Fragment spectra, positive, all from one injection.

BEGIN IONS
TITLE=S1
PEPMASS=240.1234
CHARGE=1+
240.1202 100
112.0759 83 C6H10NO+
222.1128 60 C12H16NO3+
223.1445 41
222.0767 38
194.1176 35 C11H16NO2+
95.0493 34 C6H7O+
204.1022 28 C12H14NO2+
111.0442 27 C6H7O2+
194.0810 27 C10H12NO3+
212.1282 24 C11H18NO3+
142.0500 18 C6H8NO3+
128.0709 17 C6H10NO2+
222.1497 17
END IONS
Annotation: Composition C12H18NO4+; not identified further. Estimated probability 0.98. Observed at 2.2 min.

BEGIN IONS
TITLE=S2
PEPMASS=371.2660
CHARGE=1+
114.0915 100 C6H12NO+
241.1551 38 C12H21N2O3+
371.2659 36 precursor
224.1286 12 C12H18NO3+
96.0809 9 C6H10N+
206.1179 8
128.0707 5 C6H10NO2+
131.1180 4 C6H15N2O+
END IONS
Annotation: C18H35N4O4+; most likely C18H34N4O4 as [M+H]+. No structure assigned. Estimated probability 0.94. Observed at 3.2 min.
Structure candidates for C18H34N4O4 [M+H]+, most likely first: NC(=O)CCCCCNC(=O)CCCCC(=O)NCCCCCC(N)=O (in silico), p=0.07; NC(=O)CCCCCNC(=O)CCCCCNC(=O)CCCCC(N)=O (in silico), p=0.04; not listed, p=0.89

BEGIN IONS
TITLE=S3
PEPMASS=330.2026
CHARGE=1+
142.1228 100 C8H16NO+
269.1864 60 C14H25N2O3+
100.1122 40 C6H14N+
210.1491 27 C12H20NO2+
330.2065 21 precursor
159.1495 20 C8H19N2O+
228.1599 15 C12H22NO3+
186.1126 13 C9H16NO3+
126.0914 12 C7H12NO+
313.1760 10 C15H25N2O5+
286.2133 9 C14H28N3O3+
295.1183 8
128.0708 8 C6H10NO2+
83.0858 7 C6H11+
END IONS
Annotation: Composition C15H28N3O5+; not identified further. Estimated probability 1.00. Observed at 3.2 min.

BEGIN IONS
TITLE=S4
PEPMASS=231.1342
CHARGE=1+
86.0602 100 C4H8NO+
100.1121 32 C6H14N+
178.0864 20 C10H12NO2+
195.1493 12
128.0707 12 C6H10NO2+
214.1074 11 C10H16NO4+
117.1387 11 C6H17N2+
150.0915 11 C9H12NO+
186.1126 9 C9H16NO3+
100.0758 8 C5H10NO+
196.0969 8 C10H14NO3+
111.0441 6 C6H7O2+
231.1323 5 precursor
END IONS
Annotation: C10H19N2O4+; most likely C10H18N2O4 as [M+H]+. No structure assigned. Class: Carboxylic acids and derivatives. Estimated probability 0.92. Observed at 1.2 min.

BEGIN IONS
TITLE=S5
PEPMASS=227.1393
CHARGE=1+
100.1122 100 C6H14N+
100.0758 76 C5H10NO+
210.1128 59 C11H16NO3+
227.1397 47 precursor
128.0707 36 C6H10NO2+
82.0654 32 C5H8N+
209.1651 31
111.0442 19 C6H7O2+
182.1180 13 C10H16NO2+
83.0494 7 C5H7O+
209.1324 5
163.0755 5 C10H11O2+
124.0759 5 C7H10NO+
181.0851 5
END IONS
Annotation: C11H19N2O3+; most likely C11H18N2O3 as [M+H]+. No structure assigned. Estimated probability 0.74. Observed at 2.8 min.

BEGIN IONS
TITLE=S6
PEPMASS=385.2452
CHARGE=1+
128.0708 100 C6H10NO2+
114.0916 92 C6H12NO+
241.1551 39 C12H21N2O3+
258.1816 27 C12H24N3O3+
100.0759 22 C5H10NO+
111.0443 21 C6H7O2+
145.0974 18 C6H13N2O2+
224.1285 12 C12H18NO3+
96.0808 8 C6H10N+
206.1181 8 C12H16NO2+
368.2181 8 C18H30N3O5+
385.2496 7 precursor
321.0974 7
349.1308 7
END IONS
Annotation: C18H33N4O5+; most likely C18H32N4O5 as [M+H]+. No structure assigned. Estimated probability 0.96. Observed at 3.4 min.

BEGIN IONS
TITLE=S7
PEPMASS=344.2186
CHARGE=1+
182.1178 100 C10H16NO2+
327.1918 49 C16H27N2O5+
309.1812 43 C16H25N2O4+
100.0394 41 C4H6NO2+
210.1490 34 C12H20NO2+
326.2078 32 C16H28N3O4+
200.1282 24 C10H18NO3+
100.1121 17 C6H14N+
199.1442 15 C10H19N2O2+
344.2200 15 precursor
83.0857 14 C6H11+
182.1531 13
217.1550 11 C10H21N2O3+
128.0707 11 C6H10NO2+
END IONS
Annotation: C16H30N3O5+; most likely C16H29N3O5 as [M+H]+. No structure assigned. Estimated probability 0.95. Observed at 3.4 min.

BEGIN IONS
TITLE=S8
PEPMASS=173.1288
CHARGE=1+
114.0915 100 C6H12NO+
156.1022 49 C8H14NO2+
128.1071 39 C7H14NO+
150.0144 12
122.0193 7
128.0708 5 C6H10NO2+
END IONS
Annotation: C8H17N2O2+; most likely C8H16N2O2 as [M+H]+. No structure assigned. Estimated probability 0.87. Observed at 1.4 min.

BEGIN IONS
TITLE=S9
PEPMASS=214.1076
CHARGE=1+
86.0603 100 C4H8NO+
150.0916 23 C9H12NO+
196.0606 21
168.0656 21 C8H10NO3+
178.0864 18 C10H12NO2+
186.1127 15 C9H16NO3+
214.1055 14 precursor
196.0972 11 C10H14NO3+
196.1326 11
154.0861 9 C8H12NO2+
168.1387 9
168.1019 8 C9H14NO2+
84.0810 8 C5H10N+
154.0501 8 C7H8NO3+
END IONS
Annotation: Composition C10H16NO4+; not identified further. Class: Carboxylic acids and derivatives. Estimated probability 1.00. Observed at 1.4 min.

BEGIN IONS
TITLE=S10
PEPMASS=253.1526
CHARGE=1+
253.1533 100 precursor
103.0391 22 C4H7O3+
89.0599 13
133.0861 9
235.1090 8
87.0443 7 C4H7O2+
166.0864 6 C9H12NO2+
131.0705 6 C6H11O3+
121.0860 4 C5H13O3+
120.0809 4 C8H10N+
191.1179 4
209.1289 4
235.1449 4
208.0971 2
END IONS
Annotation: Composition C11H22N2NaO3+; not identified further. Class: Fatty Acyls. Another ion of the same compound would help confirm this. Estimated probability 0.98. Observed at 2.4 min.

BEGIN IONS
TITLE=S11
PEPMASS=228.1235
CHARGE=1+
100.0759 100 C5H10NO+
228.1216 13 precursor
210.1116 11
200.1284 10 C10H18NO3+
182.0813 9 C9H12NO3+
210.0766 8
101.1156 8
192.1020 7 C11H14NO2+
100.1122 7 C6H14N+
101.0598 6 C5H9O2+
164.1071 6 C10H14NO+
168.1021 5 C9H14NO2+
182.1169 5 C10H16NO2+
210.1466 5
END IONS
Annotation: Composition C11H18NO4+; not identified further. Estimated probability 1.00. Observed at 2.3 min.

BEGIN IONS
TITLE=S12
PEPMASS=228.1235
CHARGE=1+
182.0813 100 C9H12NO3+
210.1126 95 C11H16NO3+
150.0915 74 C9H12NO+
86.0602 63 C4H8NO+
182.1173 52 C10H16NO2+
168.1019 49 C9H14NO2+
100.0758 46 C5H10NO+
178.0863 45 C10H12NO2+
228.1226 43 precursor
100.1122 42 C6H14N+
101.1155 32
210.0758 31
140.0707 30 C7H10NO2+
101.0598 28 C5H9O2+
END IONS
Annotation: Composition C11H18NO4+; not identified further. Estimated probability 1.00. Observed at 2.7 min.

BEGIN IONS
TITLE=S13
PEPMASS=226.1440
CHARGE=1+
198.1492 100 C11H20NO2+
226.1412 48
81.0702 31 C6H9+
98.0966 31 C6H12N+
116.1072 20 C6H14NO+
100.1122 19 C6H14N+
99.0807 15 C6H11O+
208.0959 9
166.1230 9 C10H16NO+
208.1303 8
194.1545 7
164.1440 7 C11H18N+
180.1156 6
209.1650 6
END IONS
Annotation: Composition C12H20NO3+; not identified further. Estimated probability 1.00. Observed at 2.9 min.

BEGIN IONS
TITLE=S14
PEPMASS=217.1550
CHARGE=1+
100.1122 100 C6H14N+
217.1552 78 precursor
117.1387 59 C6H17N2+
182.0814 25
199.1441 24 C10H19N2O2+
100.0394 19 C4H6NO2+
200.0919 17
200.1281 17 C10H18NO3+
182.1176 13 C10H16NO2+
128.0707 10 C6H10NO2+
83.0857 9 C6H11+
111.0442 8 C6H7O2+
100.0758 7 C5H10NO+
172.0970 6 C8H14NO3+
END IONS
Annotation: C10H21N2O3+; most likely C10H20N2O3 as [M+H]+. No structure assigned. Class: Fatty Acyls. Estimated probability 0.97. Observed at 1.2 min.
Structure candidates for C10H20N2O3 [M+H]+, most likely first: 4-(6-aminohexylamino)-4-oxobutanoic acid, NCCCCCCNC(=O)CCC(=O)O (in silico), p=0.17; not listed, p=0.83

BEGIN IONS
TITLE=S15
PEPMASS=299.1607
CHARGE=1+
182.1179 100 C10H16NO2+
100.0395 95 C4H6NO2+
281.1498 46 C14H21N2O4+
83.0858 31 C6H11+
299.1631 28 precursor
199.1445 19 C10H19N2O2+
200.1284 18 C10H18NO3+
217.0866 13 C13H13O3+
189.0911 12 C12H13O2+
235.0962 12 C13H15O4+
281.1014 11
100.1121 10 C6H14N+
254.1021 9 C12H16NO5+
175.0757 8 C11H11O2+
END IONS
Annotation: Best ion formula, uncertain: C14H23N2O5+. Estimated probability 0.89. Observed at 3.3 min.

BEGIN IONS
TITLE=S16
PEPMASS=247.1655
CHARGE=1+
212.1283 100 C11H18NO3+
128.0707 43 C6H10NO2+
85.0650 32 C5H9O+
230.1391 28 C11H20NO4+
247.1661 20 precursor
100.0758 19 C5H10NO+
102.0915 19 C5H12NO+
229.1546 17 C11H21N2O3+
111.0442 16 C6H7O2+
84.0810 13 C5H10N+
194.1174 7 C11H16NO2+
120.1020 7 C5H14NO2+
184.1331 6 C10H18NO2+
86.0605 5 C4H8NO+
END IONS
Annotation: Composition C11H23N2O4+; not identified further. Estimated probability 1.00. Observed at 1.1 min.

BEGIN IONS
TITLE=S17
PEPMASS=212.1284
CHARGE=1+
128.0708 100 C6H10NO2+
100.0758 52 C5H10NO+
194.0812 46
111.0442 38 C6H7O2+
166.0863 38 C9H12NO2+
85.0650 36 C5H9O+
194.1171 20 C11H16NO2+
184.1334 19 C10H18NO2+
152.0706 15 C8H10NO2+
82.0654 12 C5H8N+
170.0812 11 C8H12NO3+
148.0754 11 C9H10NO+
124.0758 10 C7H10NO+
110.0605 10 C6H8NO+
END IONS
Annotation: Composition C11H18NO3+; not identified further. Estimated probability 1.00. Observed at 2.6 min.

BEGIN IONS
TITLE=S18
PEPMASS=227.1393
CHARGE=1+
100.1122 100 C6H14N+
210.1127 83 C11H16NO3+
182.1177 51 C10H16NO2+
209.1651 30
227.1395 29 precursor
100.0758 14 C5H10NO+
128.0707 12 C6H10NO2+
209.0928 8
111.0442 5 C6H7O2+
181.0977 5 C9H13N2O2+
END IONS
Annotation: C11H19N2O3+; most likely C11H18N2O3 as [M+H]+. No structure assigned. Estimated probability 0.75. Observed at 1.9 min.

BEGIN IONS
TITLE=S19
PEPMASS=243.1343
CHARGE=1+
226.1077 100 C11H16NO4+
243.1308 41
128.0707 35 C6H10NO2+
98.0602 27 C5H8NO+
100.0757 17 C5H10NO+
116.0708 17 C5H10NO2+
111.0442 16 C6H7O2+
198.1125 11 C10H16NO3+
201.1234 7 C9H17N2O3+
180.1018 7 C10H14NO2+
208.0972 6 C11H14NO3+
190.0863 5 C11H12NO2+
225.1243 5 C11H17N2O3+
99.0442 5 C5H7O2+
END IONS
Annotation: Composition C11H19N2O4+; not identified further. Estimated probability 1.00. Observed at 1.6 min.

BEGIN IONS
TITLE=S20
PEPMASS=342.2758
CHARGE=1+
342.2756 100 precursor
100.1123 56 C6H14N+
324.2651 36 C18H34N3O2+
209.1653 24 C12H21N2O+
226.1443 23 C12H20NO3+
227.1758 18 C12H23N2O2+
198.1492 18 C11H20NO2+
98.0966 14 C6H12N+
312.2653 7 C17H34N3O2+
324.1087 7
307.1189 5
325.1315 4
131.0341 4
116.1072 4 C6H14NO+
END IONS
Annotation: C18H36N3O3+; most likely C18H35N3O3 as [M+H]+. No structure assigned. Class: Fatty Acyls. Estimated probability 0.89. Observed at 3.3 min.

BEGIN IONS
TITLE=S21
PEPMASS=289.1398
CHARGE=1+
182.0814 100 C9H12NO3+
200.0919 88 C9H14NO4+
110.0602 22 C6H8NO+
86.0602 19 C4H8NO+
271.1304 17
164.0708 13 C9H10NO2+
128.0708 12 C6H10NO2+
172.0970 10 C8H14NO3+
111.0442 9 C6H7O2+
138.0912 7 C8H12NO+
158.0815 7 C7H12NO3+
136.0757 6 C8H10NO+
140.0706 6 C7H10NO2+
129.0548 6 C6H9O3+
END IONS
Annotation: C12H21N2O6+; most likely C12H20N2O6 as [M+H]+. No structure assigned. Class: Carboxylic acids and derivatives. Estimated probability 0.79. Observed at 1.8 min.
Structure candidates for C12H20N2O6 [M+H]+, most likely first: CC(NC(=O)CCCCC(=O)NC(C)C(=O)O)C(=O)O, p=0.35; not listed, p=0.65

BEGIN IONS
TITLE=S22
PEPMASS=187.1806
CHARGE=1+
100.1122 100 C6H14N+
187.1807 88 precursor
117.1387 22 C6H17N2+
170.1541 22 C10H20NO+
114.0916 5 C6H12NO+
END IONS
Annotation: C10H23N2O+; most likely C10H22N2O as [M+H]+. No structure assigned. Estimated probability 0.96. Observed at 2.2 min.
Structure candidates for C10H22N2O [M+H]+, most likely first: N-(6-aminohexyl)butanamide, CCCC(=O)NCCCCCCN (in silico), p=0.17; not listed, p=0.83

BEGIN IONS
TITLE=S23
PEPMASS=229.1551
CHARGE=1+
128.0707 100 C6H10NO2+
212.1284 51 C11H18NO3+
100.0758 25 C5H10NO+
111.0442 20 C6H7O2+
85.0650 15 C5H9O+
229.1546 8 precursor
184.1334 8 C10H18NO2+
102.0915 5 C5H12NO+
END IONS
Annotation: Composition C11H21N2O3+; not identified further. Estimated probability 1.00. Observed at 2.6 min.

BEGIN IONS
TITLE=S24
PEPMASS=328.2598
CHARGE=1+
328.2591 100 precursor
100.1122 85 C6H14N+
227.1758 57 C12H23N2O2+
209.1651 47 C12H21N2O+
84.0810 31 C5H10N+
85.0650 22 C5H9O+
310.2485 19 C17H32N3O2+
310.1335 17
212.1283 16 C11H18NO3+
268.1284 11
311.1192 10
310.0928 10
293.1040 9
286.1396 7
END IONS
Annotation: C17H34N3O3+; most likely C17H33N3O3 as [M+H]+. No structure assigned. Estimated probability 0.91. Observed at 2.8 min.

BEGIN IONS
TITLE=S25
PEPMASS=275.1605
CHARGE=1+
139.0866 100 C7H11N2O+
112.0759 55 C6H10NO+
84.0810 48 C5H10N+
181.0975 44 C9H13N2O2+
240.1233 43 C12H18NO4+
212.1285 34 C11H18NO3+
154.0862 31 C8H12NO2+
258.1339 31 C12H20NO5+
163.0868 31 C9H11N2O+
257.1505 30 C12H21N2O4+
128.0706 28 C6H10NO2+
130.0862 27 C6H12NO2+
230.1388 26 C11H20NO4+
114.0915 26 C6H12NO+
END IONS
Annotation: Best ion formula, uncertain: C12H23N2O5+. Another ion of the same compound would help confirm this. Estimated probability 0.86. Observed at 1.8 min.

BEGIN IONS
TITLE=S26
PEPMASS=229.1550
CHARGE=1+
212.1284 100 C11H18NO3+
85.0650 83 C5H9O+
84.0810 67 C5H10N+
184.1334 28 C10H18NO2+
100.0758 25 C5H10NO+
128.0707 17 C6H10NO2+
229.1556 10 precursor
194.1178 9 C11H16NO2+
102.0915 8 C5H12NO+
111.0442 8 C6H7O2+
END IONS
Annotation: Composition C11H21N2O3+; not identified further. Estimated probability 1.00. Observed at 2.1 min.

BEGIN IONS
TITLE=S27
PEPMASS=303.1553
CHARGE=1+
114.0916 100 C6H12NO+
86.0603 93 C4H8NO+
241.1548 60 C12H21N2O3+
258.1812 55
182.0814 50 C9H12NO3+
200.0920 44 C9H14NO4+
128.0708 22 C6H10NO2+
178.0865 16 C10H12NO2+
241.1270 16
224.1285 15 C12H18NO3+
214.1077 11 C10H16NO4+
150.0916 10 C9H12NO+
111.0442 10 C6H7O2+
131.1181 10 C6H15N2O+
END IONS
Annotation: C13H23N2O6+; most likely C13H22N2O6 as [M+H]+. No structure assigned. Class: Carboxylic acids and derivatives. Estimated probability 0.91. Observed at 2.2 min.
Structure candidates for C13H22N2O6 [M+H]+, most likely first: CC(NC(=O)CCCCC(=O)NCCCC(=O)O)C(=O)O (in silico), p=0.16; not listed, p=0.84

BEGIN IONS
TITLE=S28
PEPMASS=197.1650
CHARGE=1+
197.1649 100 precursor
98.0966 67 C6H12N+
110.0602 44 C6H8NO+
180.1386 15 C11H18NO+
82.0654 8 C5H8N+
151.0757 5
100.1122 4 C6H14N+
123.0806 4
138.1279 4 C9H16N+
180.1029 3
179.0829 3
179.1049 3
152.1071 3 C9H14NO+
137.0600 3
END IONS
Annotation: Composition C11H21N2O+; not identified further. Estimated probability 0.99. Observed at 3.0 min.

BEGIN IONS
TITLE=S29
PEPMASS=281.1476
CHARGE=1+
281.1483 100 precursor
181.1314 76 C8H18N2NaO+
263.1389 10
235.1423 7 C11H20N2NaO2+
263.1034 5
264.1232 4
END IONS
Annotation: C12H22N2NaO4+; most likely C12H22N2O4 as [M+Na]+. No structure assigned. Estimated probability 0.98. Observed at 3.2 min.

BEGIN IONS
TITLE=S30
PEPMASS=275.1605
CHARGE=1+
114.0916 100 C6H12NO+
240.1233 29 C12H18NO4+
230.1390 24 C11H20NO4+
132.1022 12 C6H14NO2+
144.0658 10 C6H10NO3+
212.1285 7 C11H18NO3+
99.0441 7 C5H7O2+
126.0552 6 C6H8NO2+
96.0809 5 C6H10N+
257.1508 5 C12H21N2O4+
83.0495 5 C5H7O+
END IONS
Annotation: C12H23N2O5+; most likely C12H22N2O5 as [M+H]+. No structure assigned. Estimated probability 0.87. Observed at 2.6 min.

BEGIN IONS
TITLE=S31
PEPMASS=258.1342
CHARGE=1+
240.1234 100 C12H18NO4+
112.0759 51 C6H10NO+
222.1129 28 C12H16NO3+
212.1284 18 C11H18NO3+
130.0865 13 C6H12NO2+
95.0493 13 C6H7O+
194.1178 12 C11H16NO2+
128.0708 12 C6H10NO2+
111.0442 12 C6H7O2+
140.0708 11 C7H10NO2+
113.0599 10 C6H9O2+
204.1021 7 C12H14NO2+
100.0758 7 C5H10NO+
240.1461 5
END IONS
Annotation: Composition C12H20NO5+; not identified further. Estimated probability 1.00. Observed at 3.0 min.

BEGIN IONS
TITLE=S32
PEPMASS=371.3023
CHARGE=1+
371.3024 100 precursor
100.1122 32 C6H14N+
128.1071 19 C7H14NO+
210.1491 15 C12H20NO2+
209.1651 13 C12H21N2O+
227.1758 10 C12H23N2O2+
255.1707 8 C13H23N2O3+
83.0858 7 C6H11+
182.1543 4 C11H20NO+
354.2402 4
337.2125 4
128.0708 3 C6H10NO2+
343.3078 3 C18H39N4O2+
353.2912 3 C19H37N4O2+
END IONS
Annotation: C19H39N4O3+; most likely C19H38N4O3 as [M+H]+. No structure assigned. Estimated probability 0.92. Observed at 3.4 min.

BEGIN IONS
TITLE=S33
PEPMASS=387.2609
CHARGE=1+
370.2344 100 C18H32N3O5+
198.1491 93 C11H20NO2+
387.2616 59 precursor
100.1122 59 C6H14N+
353.2078 41
307.2020 40 C17H27N2O3+
260.1971 33 C12H26N3O3+
180.1385 30 C11H18NO+
243.1707 26 C12H23N2O3+
244.2025 25 C12H26N3O2+
226.1443 23 C12H20NO3+
210.1491 22 C12H20NO2+
144.0658 19 C6H10NO3+
324.2287 18 C17H30N3O3+
END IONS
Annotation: C18H35N4O5+; most likely C18H34N4O5 as [M+H]+. No structure assigned. Estimated probability 0.88. Observed at 3.1 min.

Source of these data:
Source given for the study: environmental samples
Mass spectrometer: Q Exactive
Run details: extract: PPL solid-phase extraction, methanol eluate; material: seawater dissolved organic matter extract; setting: dark incubation experiment
Data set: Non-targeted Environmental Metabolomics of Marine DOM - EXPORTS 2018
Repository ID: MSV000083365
